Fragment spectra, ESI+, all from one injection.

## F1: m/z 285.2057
[81.0704, 0.07] [C6H9+] [95.0496, 0.11] [C6H7O+ loss of C10H22O3] [95.0860, 0.07] [C7H11+ loss of C9H18O4] [133.1012, 0.07] [C10H13+ loss of C6H16O4] [135.1168, 0.07] [C10H15+ loss of C6H14O4] [189.1638, 0.10] [C14H21+ loss of C2H8O4] [225.1846, 0.17] [C14H25O2+ loss of C2H4O2] [235.1691, 0.69] [C15H23O2+ loss of CH6O2] [253.1796, 1.00] [C15H25O3+ loss of CH4O] [267.1953, 0.13] [C16H27O3+ loss of H2O].
Call: Ion C16H29O4+, likely [M+H]+ of C16H28O4; structure open. (p = 0.95). Retention time: 9.3 min.

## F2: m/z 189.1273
[69.0341, 0.02] [C4H5O+ loss of C9H12] [133.1011, 0.02] [143.0854, 0.02] [145.1011, 0.06] [C11H13+ loss of C2H4O] [147.1167, 0.03] [C11H15+ loss of C2H2O] [156.0933, 0.12] [C12H12+•] [159.1167, 0.11] [C12H15+ loss of CH2O] [171.1167, 0.47] [C13H15+ loss of H2O] [174.1038, 0.02] [189.1272, 1.00] [C13H17O+ precursor].
Call: Ion formula C13H17O+; adduct and structure open. (p = 1.00). Retention time: 9.3 min.

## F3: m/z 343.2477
[81.0704, 0.41] [C6H9+] [87.0446, 0.43] [C4H7O2+] [109.1014, 0.37] [C8H13+] [125.0962, 0.67] [C8H13O+] [161.0362, 0.59] [165.1272, 0.42] [C11H17O+ loss of C8H18O4] [215.8650, 0.57] [239.1194, 0.53] [251.2005, 0.73] [C16H27O2+ loss of C3H8O3] [325.2369, 1.00] [C19H33O4+ loss of H2O].
Call: Ion formula C19H35O5+; adduct and structure open. (p = 0.98). Retention time: 9.3 min.

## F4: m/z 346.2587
[95.0860, 0.42] [C7H11+] [109.1014, 0.40] [C8H13+] [153.0909, 0.41] [C9H13O2+ loss of C9H23NO3] [215.1794, 0.41] [C16H23+ loss of C2H13NO5] [233.1897, 0.35] [C16H25O+ loss of C2H11NO4] [251.2000, 0.39] [C16H27O2+ loss of C2H9NO3] [261.1848, 0.57] [C17H25O2+ loss of CH11NO3] [265.2161, 1.00] [C17H29O2+ loss of CH7NO3] [279.1951, 0.98] [C17H27O3+ loss of CH9NO2] [311.2211, 0.66] [C18H31O4+ loss of H2O + NH3].
Call: Ion formula C18H36NO5+; adduct and structure open. (p = 1.00). Retention time: 9.3 min.

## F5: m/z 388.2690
[121.1013, 0.23] [C9H13+] [225.1633, 0.13] [C17H21+ loss of C3H17NO6] [243.1738, 0.20] [C17H23O+ loss of C3H15NO5] [261.1848, 1.00] [C17H25O2+ loss of C3H13NO4] [275.2004, 0.35] [C18H27O2+ loss of C2H11NO4] [303.1951, 0.30] [C19H27O3+ loss of CH11NO3] [307.1898, 0.78] [C18H27O4+ loss of C2H11NO2] [321.2061, 0.16] [C19H29O4+ loss of CH9NO2] [335.2213, 0.20] [C20H31O4+ loss of 2 H2O + NH3] [339.2165, 0.36] [C19H31O5+ loss of CH7NO].
Call: Ion C20H38NO6+, likely [M+NH4]+ of C20H34O6; structure open. (p = 0.96). Retention time: 9.3 min.

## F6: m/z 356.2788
[95.0860, 0.07] [C7H11+] [99.0808, 0.06] [C6H11O+] [123.0804, 0.06] [C8H11O+] [140.1069, 0.25] [C8H14NO+] [141.0910, 0.06] [C8H13O2+] [158.1175, 1.00] [C8H16NO2+ loss of C12H22O2] [176.1280, 0.55] [C8H18NO3+ loss of C12H20O] [216.1450, 0.13] [338.2684, 0.24] [C20H36NO3+ loss of H2O] [356.2791, 0.73] [C20H38NO4+ precursor].
Call: Ion formula C20H38NO4+; adduct and structure open. (p = 1.00). Retention time: 9.4 min.

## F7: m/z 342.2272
[57.0706, 0.30] [C4H9+] [149.0960, 0.29] [C10H13O+ loss of C8H19NO4] [191.1065, 0.21] [229.1584, 0.46] [C16H21O+ loss of C2H11NO4] [247.1690, 0.38] [C16H23O2+ loss of C2H9NO3] [275.1638, 0.92] [C17H23O3+ loss of CH9NO2] [279.1951, 1.00] [C17H27O3+ loss of CH5NO2] [293.1742, 0.63] [C17H25O4+ loss of CH7NO] [311.1849, 0.35] [C17H27O5+ loss of CH5N] [325.2005, 0.87] [C18H29O5+ loss of NH3].
Call: Ion C18H32NO5+, likely [M+NH4]+ of C18H28O5; structure open. (p = 0.99). Retention time: 9.5 min.

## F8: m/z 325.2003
[57.0706, 0.39] [C4H9+] [149.0961, 0.34] [C10H13O+ loss of C8H16O4] [191.1066, 0.20] [C12H15O2+ loss of C6H14O3] [201.1637, 0.20] [C15H21+ loss of C3H8O5] [229.1585, 0.42] [C16H21O+ loss of C2H8O4] [247.1691, 0.34] [C16H23O2+ loss of C2H6O3] [275.1638, 1.00] [C17H23O3+ loss of CH6O2] [279.1952, 0.87] [C17H27O3+ loss of CH2O2] [293.1743, 0.30] [C17H25O4+ loss of CH4O] [325.1992, 0.26] [C18H29O5+ precursor].
Call: Ion formula C18H29O5+; adduct and structure open. (p = 1.00). Retention time: 9.5 min.

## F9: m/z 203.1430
[83.0497, 0.05] [C5H7O+ loss of C9H12] [133.1013, 0.02] [157.1011, 0.04] [C12H13+ loss of C2H6O] [159.1167, 0.04] [C12H15+ loss of C2H4O] [161.0961, 0.02] [161.1323, 0.03] [170.1089, 0.22] [C13H14+•] [173.1324, 0.03] [C13H17+ loss of CH2O] [185.1324, 0.69] [C14H17+ loss of H2O] [203.1429, 1.00] [C14H19O+ precursor].
Call: Ion formula C14H19O+; adduct and structure open. (p = 1.00). Retention time: 9.6 min.

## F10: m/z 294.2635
[57.0706, 0.14] [C4H9+] [71.0861, 0.27] [C5H11+] [85.1017, 0.16] [C6H13+] [89.0602, 0.74] [133.0859, 0.21] [151.0965, 1.00] [C6H15O4+ loss of C9H21N] [235.1689, 0.16] [262.1795, 0.36] [276.2053, 0.19] [277.2372, 0.42] [C15H33O4+ loss of NH3].
Call: Ion C15H36NO4+, likely [M+NH4]+ of C15H32O4; structure open. Likely class: Organooxygen compounds. (p = 0.94). Retention time: 9.6 min.
Structure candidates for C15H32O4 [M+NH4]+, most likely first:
  2-[2-(2-nonoxyethoxy)ethoxy]ethanol, CCCCCCCCCOCCOCCOCCO: 0.52
  2-[2-[2-(7-methyloctoxy)ethoxy]ethoxy]ethanol, CC(C)CCCCCCOCCOCCOCCO: 0.03
  other: 0.45

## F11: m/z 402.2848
[81.0705, 0.13] [C6H9+] [121.1014, 0.16] [C9H13+] [135.1168, 0.14] [C10H15+] [217.7809, 0.23] [257.1901, 0.13] [C18H25O+ loss of C3H15NO5] [275.2004, 0.78] [C18H27O2+ loss of C3H13NO4] [289.2160, 0.17] [C19H29O2+ loss of C2H11NO4] [303.1947, 0.13] [321.2057, 1.00] [C19H29O4+ loss of C2H11NO2] [353.2323, 0.43] [C20H33O5+ loss of CH7NO].
Call: Ion C21H40NO6+, likely [M+NH4]+ of C21H36O6; structure open. (p = 0.98). Retention time: 9.7 min.

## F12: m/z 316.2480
[169.1045, 0.07] [182.1620, 0.07] [215.1100, 0.08] [232.1366, 0.07] [239.2003, 0.08] [C15H27O2+ loss of C2H7NO2] [249.1848, 0.33] [C16H25O2+ loss of CH9NO2] [252.1675, 0.07] [267.1953, 1.00] [C16H27O3+ loss of CH7NO] [270.1776, 0.26] [281.2108, 0.11] [C17H29O3+ loss of H2O + NH3].
Call: Ion C17H34NO4+, likely [M+NH4]+ of C17H30O4; structure open. (p = 0.98). Retention time: 9.7 min.

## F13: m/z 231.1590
[69.0705, 0.26] [C5H9+ loss of C7H14O4] [93.0704, 0.11] [C7H9+ loss of C5H14O4] [97.0652, 0.20] [C6H9O+ loss of C6H14O3] [107.0858, 0.14] [C8H11+ loss of C4H12O4] [133.1012, 0.11] [C10H13+ loss of C2H10O4] [135.1168, 0.90] [C10H15+ loss of C2H8O4] [153.1273, 0.79] [C10H17O+ loss of C2H6O3] [163.1116, 0.21] [C11H15O+ loss of CH8O3] [215.7523, 0.13] [231.1590, 1.00] [C12H23O4+ precursor].
Call: Ion formula C12H23O4+; adduct and structure open. (p = 1.00). Retention time: 9.7 min.

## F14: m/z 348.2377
[69.0705, 0.46] [C5H9+] [111.0443, 0.81] [C6H7O2+] [115.0756, 0.79] [C6H11O2+] [129.0548, 0.61] [C6H9O3+] [129.0911, 0.71] [C7H13O2+] [139.1117, 0.55] [C9H15O+] [143.0703, 0.59] [C7H11O3+] [161.0808, 1.00] [C7H13O4+ loss of C10H21NO2] [171.1379, 0.47] [C10H19O2+ loss of C7H15NO4] [317.1958, 0.56] [C16H29O6+ loss of CH5N].
Call: Ion C17H34NO6+, likely [M+NH4]+ of C17H30O6; structure open. (p = 0.98). Retention time: 9.7 min.

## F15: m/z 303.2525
[57.0706, 0.72] [C4H9+] [71.0861, 0.68] [C5H11+] [81.0704, 0.44] [C6H9+] [85.1017, 0.43] [C6H13+] [95.0859, 0.76] [C7H11+] [109.1015, 0.38] [C8H13+ loss of C9H22O4] [211.2055, 0.56] [C14H27O+ loss of C3H8O3] [262.2525, 0.36] [285.1846, 0.31] [285.2420, 1.00] [C17H33O3+ loss of H2O].
Call: C17H34O4, [M+H]+: MG 14:0 or an isomer (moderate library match). Retention time: 9.8 min.

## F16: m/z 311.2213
[81.0704, 0.48] [C6H9+] [95.0859, 0.58] [C7H11+] [109.1014, 0.41] [C8H13+] [111.0443, 0.45] [C6H7O2+] [223.2054, 0.45] [C15H27O+ loss of C3H4O3] [251.2004, 0.43] [C16H27O2+ loss of C2H4O2] [275.2005, 0.44] [C18H27O2+ loss of 2 H2O] [279.1951, 1.00] [C17H27O3+ loss of CH4O] [293.2106, 0.80] [C18H29O3+ loss of H2O] [297.2057, 0.92] [C17H29O4+ loss of CH2].
Call: Ion formula C18H31O4+; adduct and structure open. (p = 0.99). Retention time: 9.8 min.

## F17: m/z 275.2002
[95.0858, 0.09] [C7H11+ loss of C11H16O2] [133.1012, 0.09] [C10H13+ loss of C8H14O2] [147.1168, 0.09] [C11H15+ loss of C7H12O2] [159.1168, 0.08] [C12H15+ loss of C6H12O2] [161.0961, 0.10] [C11H13O+ loss of C7H14O] [215.1427, 0.11] [C15H19O+ loss of C3H8O] [220.9651, 0.13] [247.2054, 0.09] [C17H27O+ loss of CO] [257.1896, 0.18] [C18H25O+ loss of H2O] [275.2002, 1.00] [C18H27O2+ precursor].
Call: Ion formula C18H27O2+; adduct and structure open. (p = 1.00) Co-elutes with F16, which gives this ion as a fragment: possibly formed in the source. Retention time: 9.8 min.

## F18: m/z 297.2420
[95.0859, 0.28] [C7H11+] [109.1014, 0.64] [C8H13+ loss of C10H20O3] [123.1169, 0.19] [C9H15+ loss of C9H18O3] [137.0961, 0.27] [C9H13O+ loss of C9H20O2] [149.1324, 0.28] [C11H17+ loss of C7H16O3] [233.2260, 0.20] [C17H29+ loss of CH2O2 + H2O] [261.2211, 0.19] [C18H29O+ loss of 2 H2O] [265.1797, 0.26] [279.2316, 1.00] [C18H31O2+ loss of H2O] [297.2416, 0.19] [C18H33O3+ precursor].
Call: Ion formula C18H33O3+; adduct and structure open. (p = 1.00). Retention time: 9.8 min.

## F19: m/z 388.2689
[247.1692, 0.17] [261.1850, 0.07] [C17H25O2+ loss of C3H13NO4] [265.1798, 0.06] [279.1953, 0.22] [C17H27O3+ loss of C3H11NO3] [289.1794, 1.00] [C18H25O3+ loss of C2H13NO3] [307.1901, 0.14] [C18H27O4+ loss of C2H11NO2] [321.2058, 0.62] [C19H29O4+ loss of CH9NO2] [339.2160, 0.11] [C19H31O5+ loss of CH7NO] [347.2188, 0.07] [353.2318, 0.09] [C20H33O5+ loss of H2O + NH3].
Call: Ion C20H38NO6+, likely [M+NH4]+ of C20H34O6; structure open. (p = 0.96). Retention time: 9.8 min.

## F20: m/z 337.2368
[95.0859, 0.03] [119.0857, 0.17] [C9H11+] [133.1012, 0.07] [C10H13+] [161.0960, 0.14] [C11H13O+ loss of C9H20O3] [245.1899, 0.13] [C17H25O+ loss of C3H8O3] [255.1743, 0.05] [C18H23O+ loss of C2H10O3] [273.1846, 1.00] [C18H25O2+ loss of C2H8O2] [287.1639, 0.04] [305.2107, 0.17] [C19H29O3+ loss of CH4O] [337.2349, 0.09] [C20H33O4+ precursor].
Call: Ion formula C20H33O4+; adduct and structure open. (p = 1.00). Retention time: 9.8 min.

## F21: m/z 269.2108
[81.0704, 0.28] [C6H9+ loss of C10H20O3] [95.0860, 0.42] [C7H11+ loss of C9H18O3] [111.0443, 0.63] [C6H7O2+ loss of C10H22O] [121.1013, 0.23] [C9H13+ loss of C7H16O3] [141.1273, 0.22] [C9H17O+ loss of C7H12O2] [155.1065, 0.95] [C9H15O2+ loss of C7H14O] [195.1742, 1.00] [C13H23O+ loss of C3H6O2] [223.1691, 0.34] [C14H23O2+ loss of C2H6O] [251.1640, 0.62] [251.2003, 0.26] [C16H27O2+ loss of H2O].
Call: Ion formula C16H29O3+; adduct and structure open. (p = 0.99). Retention time: 9.9 min.

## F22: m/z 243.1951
[57.0706, 0.32] [C4H9+ loss of C10H18O3] [81.0704, 0.15] [C6H9+ loss of C8H18O3] [85.0653, 0.63] [C5H9O+ loss of C9H18O2] [95.0860, 0.37] [C7H11+ loss of C7H16O3] [109.1014, 0.40] [C8H13+ loss of C6H14O3] [165.1636, 0.30] [C12H21+ loss of C2H6O3] [175.1481, 0.37] [C13H19+ loss of CH8O3] [193.1586, 0.21] [C13H21O+ loss of CH6O2] [211.1690, 0.18] [C13H23O2+ loss of CH4O] [229.1796, 1.00] [C13H25O3+ loss of CH2].
Call: Ion formula C14H27O3+; adduct and structure open. (p = 1.00). Retention time: 9.9 min.

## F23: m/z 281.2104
[81.0704, 0.18] [C6H9+] [95.0860, 0.25] [C7H11+ loss of C10H18O3] [109.1015, 0.17] [C8H13+ loss of C9H16O3] [121.1014, 0.15] [C9H13+ loss of C8H16O3] [126.0220, 0.25] [221.1898, 0.14] [C15H25O+ loss of C2H4O2] [249.1852, 0.67] [C16H25O2+ loss of CH4O] [253.2159, 0.31] [C16H29O2+ loss of CO] [263.2005, 0.24] [C17H27O2+ loss of H2O] [281.2108, 1.00] [C17H29O3+ precursor].
Call: Ion formula C17H29O3+; adduct and structure open. (p = 1.00). Retention time: 9.9 min.

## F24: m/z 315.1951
[95.0859, 0.02] [145.0648, 0.03] [C10H9O+ loss of C10H18O2] [147.0804, 0.04] [C10H11O+ loss of C10H16O2] [171.0804, 0.03] [C12H11O+ loss of C8H16O2] [187.1116, 0.97] [C13H15O+ loss of C7H12O2] [199.1117, 0.07] [C14H15O+ loss of C6H12O2] [213.1273, 0.05] [C15H17O+ loss of C5H10O2] [227.1429, 0.06] [C16H19O+ loss of C4H8O2] [269.1897, 0.11] [C19H25O+ loss of CH2O2] [315.1951, 1.00] [C20H27O3+ precursor].
Call: [M+H]+, C20H26O3, CC(C)c1ccc2c(c1)C(=O)CC1C(C)(C(=O)O)CCCC21C, 1,4a-dimethyl-9-oxo-7-propan-2-yl-3,4,10,10a-tetrahydro-2H-phenanthrene-1-carboxylic acid [level 2]. Retention time: 10.0 min.

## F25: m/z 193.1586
[95.0859, 0.12] [C7H11+ loss of C6H10O] [107.0859, 0.09] [C8H11+ loss of C5H10O] [109.0650, 0.15] [C7H9O+ loss of C6H12] [119.0857, 0.14] [C9H11+ loss of C4H10O] [123.1169, 0.09] [C9H15+ loss of C4H6O] [133.1011, 0.15] [C10H13+ loss of C3H8O] [135.1168, 0.18] [C10H15+ loss of C3H6O] [147.1168, 0.13] [C11H15+ loss of C2H6O] [175.1480, 0.29] [C13H19+ loss of H2O] [193.1586, 1.00] [C13H21O+ precursor].
Call: Ion formula C13H21O+; adduct and structure open. (p = 1.00) Possibly an in-source product of F22. Retention time: 10.0 min.

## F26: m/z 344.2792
[81.0704, 0.62] [C6H9+] [95.0859, 0.74] [C7H11+] [109.1016, 0.60] [C8H13+] [123.1171, 0.53] [C9H15+] [135.1169, 0.72] [C10H15+] [231.2103, 0.71] [C17H27+ loss of C2H11NO4] [249.1848, 0.55] [C16H25O2+ loss of C3H13NO2] [249.2209, 0.64] [C17H29O+ loss of C2H9NO3] [284.2002, 0.52] [295.2264, 1.00] [C18H31O3+ loss of CH7NO].
Call: Ion formula C19H38NO4+; adduct and structure open. (p = 1.00). Retention time: 10.0 min.

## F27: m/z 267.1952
[81.0704, 0.17] [C6H9+ loss of C10H18O3] [95.0859, 0.19] [C7H11+ loss of C9H16O3] [109.1014, 0.18] [C8H13+ loss of C8H14O3] [133.1012, 0.15] [C10H13+ loss of C6H14O3] [193.1586, 0.99] [C13H21O+ loss of C3H6O2] [207.1742, 0.20] [C14H23O+ loss of C2H4O2] [221.1897, 0.19] [235.1689, 0.17] [C15H23O2+ loss of CH4O] [249.1847, 1.00] [C16H25O2+ loss of H2O] [267.1952, 0.60] [C16H27O3+ precursor].
Call: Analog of Methyl jasmonate (CCC=CCC1C(=O)CCC1CC(=O)OC); mass difference +42.0470, +C3H6. (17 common, 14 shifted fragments) That gives C16H26O3 ([M+H]+). The scaffold is a hypothesis. Retention time: 10.0 min.

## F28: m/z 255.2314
[57.0706, 0.75] [C4H9+ loss of C12H22O2] [69.0705, 0.75] [C5H9+ loss of C11H22O2] [81.0704, 0.62] [C6H9+ loss of C10H22O2] [83.0861, 0.83] [C6H11+ loss of C10H20O2] [95.0859, 0.65] [C7H11+ loss of C9H20O2] [97.1016, 0.69] [C7H13+ loss of C9H18O2] [121.1013, 0.66] [C9H13+ loss of C7H18O2] [141.0004, 0.70] [158.0269, 0.70] [219.2105, 1.00] [C16H27+ loss of 2 H2O].
Call: Ion formula C16H31O2+; adduct and structure open. Likely class: Fatty Acyls. (p = 1.00). Retention time: 10.0 min.

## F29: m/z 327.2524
[69.0705, 0.25] [C5H9+] [81.0704, 0.68] [C6H9+] [83.0861, 0.27] [C6H11+] [95.0859, 0.81] [C7H11+] [109.1014, 0.42] [C8H13+] [121.1013, 0.34] [C9H13+] [123.1170, 0.25] [C9H15+] [147.1167, 0.25] [C11H15+ loss of C8H20O4] [263.2002, 0.33] [327.2513, 1.00] [C19H35O4+ precursor].
Call: Formula C19H34O4, ion [M+H]+. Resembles Neodihydroprotolichesterinic acid (CC1C(=O)OC(CCCCCCCCCC(C)(C)C)C1C(=O)O) but not peak for peak; possibly an isomer. Ambiguous: Nephromopsic acid (CCCCCCCCCCCCCC1OC(=O)C(C)C1C(=O)O) fits too. Retention time: 10.0 min.

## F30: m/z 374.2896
[95.0859, 0.24] [C7H11+] [109.1014, 0.28] [C8H13+] [217.2500, 0.23] [261.2209, 0.21] [C18H29O+ loss of C2H11NO4] [279.2316, 0.30] [C18H31O2+ loss of C2H9NO3] [289.2159, 0.44] [C19H29O2+ loss of CH11NO3] [293.2472, 0.32] [C19H33O2+ loss of CH7NO3] [307.2263, 1.00] [C19H31O3+ loss of CH9NO2] [339.2527, 0.53] [C20H35O4+ loss of H2O + NH3] [357.2635, 0.22] [C20H37O5+ loss of NH3].
Call: Ion formula C20H40NO5+; adduct and structure open. (p = 1.00). Retention time: 10.0 min.

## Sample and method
Source given for the study: environmental samples
Material: algae extract 45% in marine DOM
Extract: PPL solid-phase extraction
Method: laboratory 8
Project: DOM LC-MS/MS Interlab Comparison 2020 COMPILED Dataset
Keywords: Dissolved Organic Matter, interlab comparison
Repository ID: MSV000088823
